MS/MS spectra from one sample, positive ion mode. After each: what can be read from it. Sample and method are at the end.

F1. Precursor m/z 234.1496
• 56.9652 → 12
• 57.0706 → 4 C4H9+
• 59.0496 → 7 C3H7O+
• 84.0815 → 2 C5H10N+
• 88.0223 → 5
• 95.0864 → 4 C7H11+
• 109.1012 → 8 C8H13+
• 119.0866 → 3 C9H11+
• 120.0824 → 4
• 133.1031 → 5
• 148.0757 → 19 C9H10NO+ loss of C5H10O
• 150.0924 → 3 C9H12NO+ loss of C5H8O
• 155.1088 → 9
• 159.0670 → 7
• 173.1173 → 26
• 176.1069 → 23 C11H14NO+ loss of C3H6O
• 177.0574 → 2
• 179.1089 → 4
• 188.1097 → 5
• 192.1041 → 4
• 192.1385 → 30 C12H18NO+ loss of C2H2O
• 201.1174 → 6
• 203.0862 → 4
• 212.0887 → 19
• 215.1307 → 4
• 216.1384 → 34 C14H18NO+ loss of H2O
• 217.1452 → 5
• 234.1486 → 100 C14H20NO2+ (precursor)
Call: The ion is C14H20NO2+. Estimated probability 0.99. Eluted at 2.6 min.

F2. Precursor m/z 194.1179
• 56.9657 → 5
• 58.0655 → 15 C3H8N+
• 67.0549 → 3 C5H7+
• 79.0550 → 4 C6H7+
• 81.0707 → 5 C6H9+
• 89.0607 → 4
• 91.0548 → 2
• 93.0699 → 7 C7H9+
• 105.0708 → 2 C8H9+ loss of C3H7NO2
• 107.0501 → 4 C7H7O+ loss of C4H9NO
• 107.0865 → 4 C8H11+ loss of C3H5NO2
• 109.0657 → 2
• 113.9647 → 4
• 119.0870 → 4
• 121.1023 → 2
• 124.0772 → 4
• 126.9734 → 2
• 135.0442 → 55 C8H7O2+ loss of C3H9N
• 135.1183 → 4
• 136.0492 → 4
• 147.1190 → 9
• 148.1225 → 2
• 149.0979 → 4
• 157.1029 → 4
• 170.9750 → 4
• 175.1144 → 5
• 189.0455 → 3
• 194.1177 → 100 C11H16NO2+ (precursor)
Call: The ion is C11H16NO2+. Estimated probability 1.00. Eluted at 2.9 min.

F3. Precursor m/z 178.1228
• 56.9655 → 1
• 58.0655 → 21 C3H8N+
• 59.0500 → 4 C3H7O+
• 59.0739 → 1
• 81.0702 → 1
• 88.0225 → 6
• 91.0541 → 15 C7H7+ loss of C4H9NO
• 105.0709 → 2
• 107.0865 → 1
• 119.0492 → 49 C8H7O+ loss of C3H9N
• 119.0864 → 1
• 120.0525 → 6
• 120.0823 → 6
• 121.0664 → 1
• 121.0899 → 3
• 121.1029 → 1
• 131.0696 → 1
• 133.1026 → 3
• 134.0982 → 1
• 136.1131 → 2
• 138.0918 → 6 C8H12NO+ loss of C3H4
• 147.0461 → 3
• 155.9745 → 5
• 161.0605 → 1
• 161.0976 → 1
• 162.0924 → 1
• 172.9538 → 1
• 178.1226 → 100 C11H16NO+ (precursor)
Call: The ion is C11H16NO+. Estimated probability 1.00. Eluted at 2.9 min.
Possible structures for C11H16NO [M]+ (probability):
- (3-formylphenyl)methyl-trimethylazanium, C[N+](C)(C)Cc1cccc(C=O)c1 (0.27)
- (2-formylphenyl)methyl-trimethylazanium, C[N+](C)(C)Cc1ccccc1C=O (0.27)
- trimethyl(phenacyl)azanium, C[N+](C)(C)CC(=O)c1ccccc1 (0.16)
- (4-formylphenyl)methyl-trimethylazanium, C[N+](C)(C)Cc1ccc(C=O)cc1 (0.04)
- not listed (0.26)

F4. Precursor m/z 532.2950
• 70.0653 → 13 C4H8N+
• 72.0809 → 12 C4H10N+
• 86.0964 → 18 C5H12N+
• 95.0853 → 9 C7H11+
• 126.0220 → 100 C2H8NO3S+
• 157.1030 → 8
• 159.1185 → 7
• 197.1353 → 7 C12H21S+
• 199.1505 → 7 C12H23S+
• 208.0638 → 54 C7H14NO4S+
• 209.1328 → 8 C16H17+
• 211.1483 → 14 C16H19+
• 227.1437 → 11 C16H19O+
• 235.1490 → 10 C18H19+
• 253.1581 → 14 C18H21O+
• 317.2253 → 20 C24H29+
• 318.2299 → 8
• 335.2361 → 81 C24H31O+
• 336.2405 → 31
• 337.2480 → 9
• 353.2478 → 17 C24H33O2+
• 460.2520 → 36 C26H38NO4S+ loss of H8O4
• 461.2534 → 23 C23H41O7S+ loss of C3H5NO
• 462.2638 → 11
• 478.2622 → 48 C26H40NO5S+ loss of 3 H2O
• 479.2656 → 24 C23H43O8S+ loss of C3H3N
• 480.2729 → 12
• 496.2732 → 10 C26H42NO6S+ loss of 2 H2O
Call: The ion is C26H46NO8S+. Likely class: Steroids and steroid derivatives. Estimated probability 0.97. Eluted at 3.0 min.

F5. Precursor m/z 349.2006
• 81.0699 → 31 C6H9+
• 95.0854 → 32 C7H11+
• 105.0699 → 24 C8H9+
• 107.0854 → 33 C8H11+
• 109.1012 → 35 C8H13+
• 119.0856 → 27 C9H11+
• 121.1026 → 24
• 133.1030 → 26
• 145.1013 → 30 C11H13+
• 147.1171 → 30 C11H15+
• 157.1010 → 28 C12H13+
• 159.1166 → 27 C12H15+
• 199.1484 → 30 C15H19+
• 225.1636 → 32 C17H21+
• 239.1789 → 23 C18H23+
• 243.1738 → 43 C17H23O+
• 257.1897 → 29 C18H25O+ loss of C2H4O4
• 263.1635 → 42 C16H23O3+ loss of C4H6O2
• 267.1737 → 52 C19H23O+ loss of CH6O4
• 269.1935 → 27
• 285.1842 → 69 C19H25O2+ loss of CH2O2 + H2O
• 289.1789 → 49 C18H25O3+ loss of C2H4O2
• 303.1944 → 91 C19H27O3+ loss of CH2O2
• 313.1836 → 48
• 315.1940 → 32
• 331.1899 → 100 C20H27O4+ loss of H2O
• 332.1981 → 23
• 349.2004 → 95 C20H29O5+ (precursor)
Call: The ion is C20H29O5+. Estimated probability 1.00. Eluted at 3.1 min.

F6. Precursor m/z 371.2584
• 81.0700 → 30 C6H9+
• 93.0698 → 28 C7H9+
• 95.0855 → 34 C7H11+
• 105.0710 → 17 C8H9+
• 107.0856 → 21 C8H11+
• 119.0857 → 27 C9H11+
• 121.1011 → 21 C9H13+
• 126.0220 → 28
• 131.0858 → 19 C10H11+
• 133.1014 → 17 C10H13+
• 135.1171 → 17 C10H15+
• 145.1013 → 28 C11H13+
• 147.1170 → 22 C11H15+
• 157.1012 → 22 C12H13+
• 159.1167 → 37 C12H15+
• 161.1325 → 18 C12H17+
• 167.1068 → 18 C10H15O2+
• 185.1328 → 18 C14H17+
• 201.1638 → 24 C15H21+
• 211.1480 → 36 C16H19+
• 247.1322 → 33 C15H19O3+
• 247.1686 → 43 C16H23O2+
• 253.1987 → 24
• 314.3058 → 17
• 335.2362 → 30 C24H31O+ loss of 2 H2O
• 353.2476 → 100 C24H33O2+ loss of H2O
• 354.2504 → 33
• 371.2583 → 76 C24H35O3+ (precursor)
Call: The ion is C24H35O3+. Likely class: Steroids and steroid derivatives. Estimated probability 0.99. Eluted at 3.1 min.

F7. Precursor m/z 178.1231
• 53.0835 → 2
• 58.0655 → 20 C3H8N+
• 59.0497 → 2
• 81.0702 → 2 C6H9+ loss of C5H7NO
• 88.0224 → 16
• 91.0551 → 16 C7H7+ loss of C4H9NO
• 95.0859 → 2 C7H11+ loss of C4H5NO
• 105.0710 → 3 C8H9+ loss of C3H7NO
• 117.0703 → 2
• 119.0493 → 53 C8H7O+ loss of C3H9N
• 119.0867 → 2 C9H11+ loss of C2H5NO
• 120.0542 → 2
• 120.0824 → 4
• 121.0662 → 2 C8H9O+ loss of C3H7N
• 121.1029 → 3
• 128.9184 → 2
• 133.1026 → 3
• 138.0931 → 4
• 142.9125 → 2
• 147.0460 → 7
• 155.9760 → 4
• 162.9594 → 2
• 178.1227 → 100 C11H16NO+ (precursor)
Call: The ion is C11H16NO+. Estimated probability 1.00. Eluted at 3.3 min.
Possible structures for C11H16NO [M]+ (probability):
- (3-formylphenyl)methyl-trimethylazanium, C[N+](C)(C)Cc1cccc(C=O)c1 (0.27)
- (2-formylphenyl)methyl-trimethylazanium, C[N+](C)(C)Cc1ccccc1C=O (0.27)
- trimethyl(phenacyl)azanium, C[N+](C)(C)CC(=O)c1ccccc1 (0.16)
- (4-formylphenyl)methyl-trimethylazanium, C[N+](C)(C)Cc1ccc(C=O)cc1 (0.04)
- not listed (0.26)

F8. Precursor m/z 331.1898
• 75.0443 → 5 C3H7O2+
• 81.0700 → 8 C6H9+
• 95.0855 → 11 C7H11+
• 107.0856 → 6 C8H11+
• 109.1013 → 6 C8H13+
• 147.0806 → 7 C10H11O+
• 155.0856 → 5 C12H11+
• 169.1014 → 4 C13H13+
• 173.0961 → 9 C12H13O+
• 173.1325 → 5 C13H17+
• 187.1119 → 8 C13H15O+
• 197.0964 → 5 C14H13O+
• 199.1119 → 4 C14H15O+
• 209.1329 → 14 C16H17+
• 211.1119 → 47 C15H15O+
• 211.1449 → 6
• 212.1152 → 9
• 219.1378 → 5 C14H19O2+
• 225.1277 → 6 C16H17O+
• 237.1472 → 4 C14H21O3+ loss of C6H6O
• 249.1636 → 11 C19H21+ loss of CH6O4
• 255.1577 → 5 C14H23O4+ loss of C6H4
• 267.1739 → 100 C19H23O+ loss of CH2O2 + H2O
• 268.1773 → 24
• 285.1843 → 39 C19H25O2+ loss of CH2O2
• 286.1876 → 10
• 313.1793 → 8 C20H25O3+ loss of H2O
• 331.1901 → 19 C20H27O4+ (precursor)
Call: The ion is C20H27O4+. Likely class: Prenol lipids. Estimated probability 1.00. Eluted at 3.3 min.

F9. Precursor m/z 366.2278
• 59.0496 → 4 C3H7O+
• 75.0442 → 2
• 81.0699 → 2
• 95.0855 → 2
• 173.0961 → 4
• 185.0962 → 2
• 187.1119 → 5 C13H15O+
• 197.0961 → 2
• 199.1120 → 2
• 209.1327 → 10
• 210.1371 → 2
• 211.1118 → 24
• 211.1477 → 2
• 212.1153 → 4
• 225.1273 → 3
• 249.1636 → 7 C19H21+
• 250.1669 → 2
• 267.1739 → 100 C19H23O+ loss of CH9NO4
• 268.1772 → 23
• 269.1816 → 2
• 285.1842 → 26 C19H25O2+ loss of CH7NO3
• 286.1876 → 6
• 295.1685 → 3
• 303.1947 → 2
• 313.1789 → 21 C20H25O3+ loss of 2 H2O + NH3
• 314.1824 → 6
• 331.1898 → 42 C20H27O4+ loss of H2O + NH3
• 332.1930 → 11
Call: Ion C20H32NO5+, likely [M+NH4]+ of C20H28O5; structure open. Likely class: Prenol lipids. Estimated probability 0.95. Eluted at 3.3 min.

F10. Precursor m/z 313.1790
• 81.0701 → 5 C6H9+
• 95.0854 → 7 C7H11+
• 107.0855 → 5 C8H11+
• 119.0856 → 4
• 123.0442 → 23 C7H7O2+
• 131.0858 → 4
• 133.0649 → 10 C9H9O+
• 145.1014 → 25 C11H13+
• 147.0807 → 6 C10H11O+
• 157.1013 → 5 C12H13+
• 169.1013 → 4 C13H13+
• 173.0961 → 9 C12H13O+
• 187.1119 → 10 C13H15O+
• 195.1173 → 6 C15H15+
• 197.0967 → 5 C14H13O+
• 199.1123 → 4 C14H15O+
• 209.1326 → 13 C16H17+
• 211.1119 → 37 C15H15O+
• 211.1465 → 8 C16H19+
• 212.1151 → 6
• 225.1273 → 6 C16H17O+ loss of C4H8O2
• 249.1635 → 9 C19H21+ loss of CH2O2 + H2O
• 251.1792 → 13 C19H23+ loss of CH2O3
• 267.1739 → 100 C19H23O+ loss of CH2O2
• 268.1772 → 25
• 269.1894 → 17 C19H25O+ loss of CO2
• 297.1845 → 12
• 313.1794 → 13 C20H25O3+ (precursor)
Call: The ion is C20H25O3+. Estimated probability 1.00. Eluted at 3.4 min.

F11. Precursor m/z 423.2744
• 81.0699 → 22 C6H9+
• 93.0700 → 17 C7H9+
• 95.0865 → 29 C7H11+
• 107.0857 → 20 C8H11+
• 121.1014 → 19 C9H13+
• 143.0855 → 16 C11H11+
• 145.1012 → 21 C11H13+
• 157.1012 → 18 C12H13+
• 199.1488 → 19 C15H19+
• 211.1481 → 45 C16H19+
• 225.1673 → 22
• 229.1584 → 24 C16H21O+
• 243.1378 → 15
• 255.1495 → 30
• 271.1735 → 19
• 305.2251 → 21
• 323.2357 → 26 C23H31O+
• 333.2204 → 27 C24H29O+ loss of H10O5
• 341.2466 → 17 C23H33O2+ loss of CH6O4
• 351.2316 → 100 C24H31O2+ loss of H8O4
• 352.2345 → 33
• 353.2476 → 37
• 369.2419 → 98 C24H33O3+ loss of 3 H2O
• 370.2440 → 26
• 371.2580 → 33
• 387.2527 → 39 C24H35O4+ loss of 2 H2O
• 405.2635 → 47 C24H37O5+ loss of H2O
• 406.2679 → 16
Call: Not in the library, but it fragments like 3-alpha-7-beta-12-keto (CC(CCC(=O)O)C1CCC2C3C(O)CC4CC(O)CCC4(C)C3CC(=O)C12C) offset by +15.9949 = +O. So [M+H]+ of C24H38O6. The formula is firmer than the structure. Eluted at 3.5 min.

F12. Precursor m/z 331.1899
• 75.0434 → 6 C3H7O2+
• 81.0699 → 7 C6H9+
• 95.0854 → 9 C7H11+
• 107.0855 → 5 C8H11+
• 109.1012 → 5 C8H13+
• 119.0855 → 4 C9H11+
• 133.1013 → 4 C10H13+
• 147.0805 → 4 C10H11O+
• 147.1168 → 4 C11H15+
• 155.0853 → 5 C12H11+
• 161.1322 → 5 C12H17+
• 173.0960 → 8 C12H13O+
• 177.0910 → 6 C11H13O2+
• 187.1118 → 8 C13H15O+
• 197.0957 → 5 C14H13O+
• 209.1326 → 14 C16H17+
• 211.1116 → 47 C15H15O+
• 211.1452 → 7
• 212.1152 → 9
• 225.1271 → 6 C16H17O+
• 249.1636 → 11 C19H21+ loss of CH6O4
• 267.1736 → 100 C19H23O+ loss of CH2O2 + H2O
• 268.1770 → 26
• 269.1889 → 7 C19H25O+ loss of CH2O3
• 285.1841 → 41 C19H25O2+ loss of CH2O2
• 286.1875 → 10
• 313.1794 → 10 C20H25O3+ loss of H2O
• 331.1899 → 22 C20H27O4+ (precursor)
Call: The ion is C20H27O4+. Likely class: Prenol lipids. Estimated probability 1.00. Eluted at 3.5 min.

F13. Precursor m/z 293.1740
• 81.0699 → 6 C6H9+
• 83.0492 → 4 C5H7O+
• 93.0699 → 4 C7H9+
• 95.0855 → 11 C7H11+
• 97.0647 → 4 C6H9O+
• 105.0700 → 3 C8H9+
• 107.0857 → 5 C8H11+
• 109.1012 → 9 C8H13+
• 119.0856 → 4 C9H11+
• 123.0455 → 3
• 123.0804 → 6 C8H11O+
• 123.1168 → 5
• 133.1030 → 4
• 145.1011 → 5 C11H13+
• 151.1116 → 4 C10H15O+
• 159.1169 → 5 C12H15+
• 171.1166 → 6 C13H15+
• 173.0962 → 7 C12H13O+
• 187.1483 → 4 C14H19+
• 201.1639 → 13 C15H21+ loss of C2H4O4
• 202.1671 → 3
• 211.1482 → 9 C16H19+ loss of CH6O4
• 219.1743 → 7 C15H23O+ loss of C2H2O3
• 229.1585 → 35 C16H21O+ loss of CH2O2 + H2O
• 230.1617 → 8
• 247.1688 → 100 C16H23O2+ loss of CH2O2
• 248.1722 → 22
• 275.1637 → 7 C17H23O3+ loss of H2O
Call: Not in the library, but it fragments like a known compound (CC(C(=O)O)=C1CCC2(C)CCC(O)C(C)C2C1=O) offset by +26.0157 = +C2H2. Formula C17H24O4, [M+H]+. Probably C2H2 more (two carbons and a double bond); the site is not known. The link is tentative. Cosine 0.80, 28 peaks. Eluted at 3.5 min.

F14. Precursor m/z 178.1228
• 56.9655 → 2
• 58.0655 → 17 C3H8N+
• 59.0736 → 1
• 81.0708 → 1
• 88.0217 → 10
• 91.0542 → 14 C7H7+ loss of C4H9NO
• 95.0863 → 2 C7H11+ loss of C4H5NO
• 105.0051 → 1
• 105.0709 → 1
• 109.0658 → 1
• 119.0493 → 52 C8H7O+ loss of C3H9N
• 119.0865 → 2 C9H11+ loss of C2H5NO
• 120.0542 → 6
• 120.0818 → 1
• 120.1192 → 1
• 121.0662 → 2 C8H9O+ loss of C3H7N
• 123.0827 → 1
• 133.0658 → 1
• 133.1025 → 2 C10H13+ loss of CH3NO
• 136.0243 → 1
• 138.0930 → 2
• 147.0460 → 4
• 151.9581 → 1
• 155.9769 → 6
• 156.9956 → 1
• 161.0982 → 1
• 161.1342 → 1
• 178.1226 → 100 C11H16NO+ (precursor)
Call: The ion is C11H16NO+. Estimated probability 1.00. Eluted at 3.6 min.
Possible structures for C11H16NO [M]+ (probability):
- (3-formylphenyl)methyl-trimethylazanium, C[N+](C)(C)Cc1cccc(C=O)c1 (0.28)
- (2-formylphenyl)methyl-trimethylazanium, C[N+](C)(C)Cc1ccccc1C=O (0.27)
- trimethyl(phenacyl)azanium, C[N+](C)(C)CC(=O)c1ccccc1 (0.16)
- (4-formylphenyl)methyl-trimethylazanium, C[N+](C)(C)Cc1ccc(C=O)cc1 (0.04)
- not listed (0.25)

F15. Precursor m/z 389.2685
• 81.0699 → 14 C6H9+
• 95.0854 → 41 C7H11+
• 101.0597 → 13 C5H9O2+
• 105.0698 → 10 C8H9+
• 107.0855 → 12 C8H11+
• 119.0856 → 11 C9H11+
• 121.1012 → 14 C9H13+
• 131.0856 → 10 C10H11+
• 133.1013 → 11 C10H13+
• 145.1012 → 15 C11H13+
• 147.1170 → 11 C11H15+
• 149.0234 → 47 C8H5O3+
• 157.1010 → 15 C12H13+
• 159.1168 → 16 C12H15+
• 197.1328 → 10 C15H17+
• 211.1482 → 30 C16H19+
• 252.1866 → 13
• 253.1934 → 13 C19H25+
• 270.1970 → 17
• 271.2028 → 10
• 335.2361 → 32 C24H31O+ loss of 3 H2O
• 336.2388 → 11
• 353.2471 → 100 C24H33O2+ loss of 2 H2O
• 354.2501 → 34
• 355.2615 → 16
• 371.2578 → 69 C24H35O3+ loss of H2O
• 372.2607 → 24
• 389.2685 → 14 C24H37O4+ (precursor)
Call: The ion is C24H37O4+. Likely class: Steroids and steroid derivatives. Estimated probability 1.00. Eluted at 3.6 min.

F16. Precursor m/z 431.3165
• 69.0701 → 21 C5H9+
• 81.0700 → 39 C6H9+
• 93.0698 → 22 C7H9+
• 95.0855 → 46 C7H11+
• 107.0855 → 36 C8H11+
• 109.1012 → 42 C8H13+
• 119.0856 → 20 C9H11+
• 121.1011 → 27 C9H13+
• 133.1014 → 23 C10H13+
• 135.1169 → 21 C10H15+
• 145.1013 → 46 C11H13+
• 147.1169 → 32 C11H15+
• 157.1009 → 22 C12H13+
• 159.1166 → 34 C12H15+
• 161.1324 → 22 C12H17+
• 165.0910 → 38 C10H13O2+
• 173.1323 → 24 C13H17+
• 211.1482 → 35 C16H19+
• 221.1536 → 22 C14H21O2+
• 253.1944 → 44 C19H25+
• 255.2105 → 32 C19H27+
• 271.2046 → 34 C19H27O+
• 395.2943 → 69 C27H39O2+ loss of 2 H2O
• 396.2971 → 24
• 413.3048 → 100 C27H41O3+ loss of H2O
• 414.3086 → 29
• 415.3199 → 22
• 431.3191 → 20 C27H43O4+ (precursor)
Call: The ion is C27H43O4+. Likely class: Steroids and steroid derivatives. Estimated probability 1.00. Eluted at 3.6 min.

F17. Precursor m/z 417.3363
• 69.0701 → 20 C5H9+
• 81.0700 → 55 C6H9+
• 93.0700 → 10 C7H9+
• 95.0864 → 22 C7H11+
• 99.0804 → 62
• 105.0711 → 10 C8H9+
• 107.0869 → 14 C8H11+
• 109.1012 → 29 C8H13+
• 121.1012 → 17 C9H13+
• 126.0220 → 10
• 127.1134 → 29
• 133.1015 → 15 C10H13+
• 135.1170 → 13 C10H15+
• 145.1014 → 12 C11H13+
• 147.1168 → 15 C11H15+
• 149.1324 → 23 C11H17+
• 159.1189 → 19
• 161.1325 → 10 C12H17+
• 173.1351 → 12
• 253.1947 → 15
• 255.2100 → 29 C19H27+
• 271.2054 → 21 C19H27O+
• 273.2212 → 11 C19H29O+
• 289.2152 → 18 C19H29O2+
• 381.3167 → 11 C27H41O+ loss of 2 H2O
• 399.3266 → 25 C27H43O2+ loss of H2O
• 401.3127 → 10
• 417.3363 → 100 C27H45O3+ (precursor)
Call: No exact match. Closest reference: 24-oxocholesterol (LMST01010133), CC(C)C(=O)CCC(C)C1CCC2C3CC=C4CC(O)CCC4(C)C3CCC12C ([M+H]+ 401.3414), shifted by +15.9949 (+O). That gives C27H44O3 ([M+H]+). Treat the relationship as a lead only. Eluted at 3.7 min.

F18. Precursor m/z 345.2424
• 81.0700 → 54 C6H9+
• 93.0699 → 31 C7H9+
• 95.0856 → 54 C7H11+
• 105.0698 → 29 C8H9+
• 107.0856 → 49 C8H11+
• 109.1013 → 31 C8H13+
• 119.0856 → 32 C9H11+
• 121.1013 → 46 C9H13+
• 131.0870 → 24
• 133.1013 → 40 C10H13+
• 135.1168 → 35 C10H15+
• 145.1032 → 28
• 147.1172 → 52 C11H15+
• 159.1170 → 52 C12H15+
• 161.1323 → 43 C12H17+
• 164.0703 → 38
• 173.1348 → 36
• 175.1503 → 22
• 180.1043 → 26
• 219.1047 → 27
• 219.1378 → 92 C14H19O2+
• 220.1412 → 56
• 253.1944 → 75 C19H25+ loss of C3H8O3
• 283.1685 → 64 C19H23O2+ loss of C3H10O
• 301.1797 → 49 C19H25O3+ loss of C3H8
• 327.2312 → 100 C22H31O2+ loss of H2O
• 328.2392 → 28
• 329.1750 → 36
Call: The ion is C22H33O3+. Estimated probability 0.99. Eluted at 3.7 min.
Possible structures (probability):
- CC1C(=O)OC2CC3C4CCC5CC6OC6CC5(C)C4CCC3(C)C21 as [M+H]+ (0.07)
- CC(C(=O)O)C1CCC2C3CCC4CC(O)CCC4(C)C3C(=O)CC12C as [M+H-H2O]+ (0.05)
- C=C1CCC(O)CC1=CC=C1CCCC2(C)C1CCC2C(C)C(=O)O as [M+H]+ (in silico) (0.05)
- Vespertilin, CC1C(=O)OC2CC3C4CC=C5CC(O)CCC5(C)C4CCC3(C)C21 as [M+H]+ (0.04)
- not listed (0.79)

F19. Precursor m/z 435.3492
• 81.0700 → 67 C6H9+
• 85.0647 → 50 C5H9O+
• 93.0700 → 26 C7H9+
• 95.0854 → 50 C7H11+
• 97.1021 → 25 C7H13+
• 99.0804 → 59 C6H11O+
• 107.0855 → 52 C8H11+
• 109.1011 → 47 C8H13+
• 119.0870 → 26
• 121.1013 → 37 C9H13+
• 125.0963 → 100 C8H13O+
• 145.1013 → 29 C11H13+
• 147.1187 → 34
• 149.0254 → 28
• 149.0963 → 24 C10H13O+
• 159.1190 → 39
• 173.1323 → 25 C13H17+
• 185.1200 → 28
• 189.1122 → 42 C9H17O4+
• 253.1949 → 46
• 255.2109 → 24
• 271.2044 → 30
• 283.2417 → 27
• 289.2165 → 28 C19H29O2+
• 311.1431 → 37
• 381.3142 → 52 C27H41O+ loss of 3 H2O
• 399.3265 → 35 C27H43O2+ loss of 2 H2O
• 417.3357 → 47 C27H45O3+ loss of H2O
Call: The ion is C27H47O4+. Likely class: Steroids and steroid derivatives. Estimated probability 1.00. Eluted at 3.8 min.

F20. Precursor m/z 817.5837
• 81.0708 → 5 C6H9+
• 95.0863 → 5 C7H11+
• 105.0708 → 5 C8H9+
• 107.0866 → 7 C8H11+
• 109.1020 → 3
• 119.0865 → 4 C9H11+
• 121.1017 → 3
• 133.1029 → 6
• 135.1186 → 5
• 145.1013 → 8 C11H13+
• 147.1189 → 7
• 159.1172 → 11 C12H15+
• 161.1346 → 7
• 199.1506 → 3
• 213.1672 → 8
• 227.1824 → 5
• 245.1576 → 5
• 247.1725 → 6
• 313.2183 → 3
• 319.2448 → 5
• 337.2508 → 10 C24H33O+
• 338.2590 → 3
• 353.2527 → 4 C17H37O7+
• 355.2227 → 6
• 355.2628 → 100 C24H35O2+
• 356.2665 → 30
• 373.2735 → 83 C24H37O3+
• 374.2765 → 27
Call: The ion is C48H81O10+. Likely class: Steroids and steroid derivatives. Estimated probability 1.00. Eluted at 3.8 min.
Possible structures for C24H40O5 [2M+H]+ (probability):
- cholic acid, CC(CCC(=O)O)C1CCC2C3C(O)CC4CC(O)CCC4(C)C3CC(O)C12C (0.30)
- not listed (0.70)

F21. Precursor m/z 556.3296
• 81.0699 → 20 C6H9+
• 95.0855 → 35 C7H11+
• 97.1012 → 19 C7H13+
• 107.0854 → 18 C8H11+
• 109.1012 → 25 C8H13+
• 121.1012 → 21 C9H13+
• 126.0220 → 100 C2H8NO3S+
• 145.1011 → 21 C11H13+
• 147.1167 → 22 C11H15+
• 159.1167 → 33 C12H15+
• 161.1324 → 27 C12H17+
• 173.1325 → 16 C13H17+
• 199.1483 → 16 C15H19+
• 209.1324 → 18 C16H17+
• 211.1481 → 21 C16H19+
• 253.1946 → 41 C19H25+
• 267.2099 → 19 C20H27+
• 269.1893 → 40 C19H25O+
• 349.2880 → 24 C26H37+
• 367.2991 → 22 C26H39O+
• 377.2834 → 51 C27H37O+
• 378.2870 → 16
• 395.2942 → 42 C27H39O2+
• 396.2977 → 16
• 502.2983 → 53 C29H44NO4S+ loss of 3 H2O
• 503.3018 → 19
• 520.3089 → 49 C29H46NO5S+ loss of 2 H2O
• 521.3132 → 19
Call: Ion C29H50NO7S+, likely [M+H]+ of C29H49NO7S; structure open. Likely class: Steroids and steroid derivatives. Estimated probability 0.85. Eluted at 3.8 min.

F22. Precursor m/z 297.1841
• 93.0698 → 7 C7H9+
• 95.0854 → 4 C7H11+
• 107.0490 → 4 C7H7O+
• 107.0855 → 5 C8H11+
• 119.0856 → 4 C9H11+
• 131.0856 → 7 C10H11+
• 133.0648 → 6 C9H9O+
• 133.1013 → 3 C10H13+
• 143.0855 → 3 C11H11+
• 145.1012 → 53 C11H13+
• 146.1046 → 8
• 157.1014 → 6 C12H13+
• 169.1035 → 5
• 171.1169 → 3 C13H15+
• 181.1007 → 4 C14H13+
• 183.1167 → 3 C14H15+
• 195.1169 → 15 C15H15+
• 196.1222 → 3
• 209.1323 → 10 C16H17+ loss of C4H8O2
• 236.1555 → 15
• 237.1611 → 8
• 251.1789 → 27 C19H23+ loss of CH2O2
• 252.1819 → 7
• 253.1940 → 4 C19H25+ loss of CO2
• 279.1454 → 4
• 282.1606 → 14
• 283.1635 → 4
• 297.1838 → 100 C20H25O2+ (precursor)
Call: The ion is C20H25O2+. Likely class: Prenol lipids. Estimated probability 1.00. Eluted at 3.8 min.

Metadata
Species: Mus musculus
Acquired on: Q-Exactive
Preparation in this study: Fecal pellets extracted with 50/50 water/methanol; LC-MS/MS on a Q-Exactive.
Sample metadata: latitude and longitude as deposited: 32.84 N, 117.26 W; material: feces; medium: high-fat diet; extract: 50/50 water/methanol; dose: 4 weeks; treatment: room air control; setting: On counter; genotype: LDLR knockout; time: collection 5; cage: 11
Dataset: Mouse Fecal Metabolites
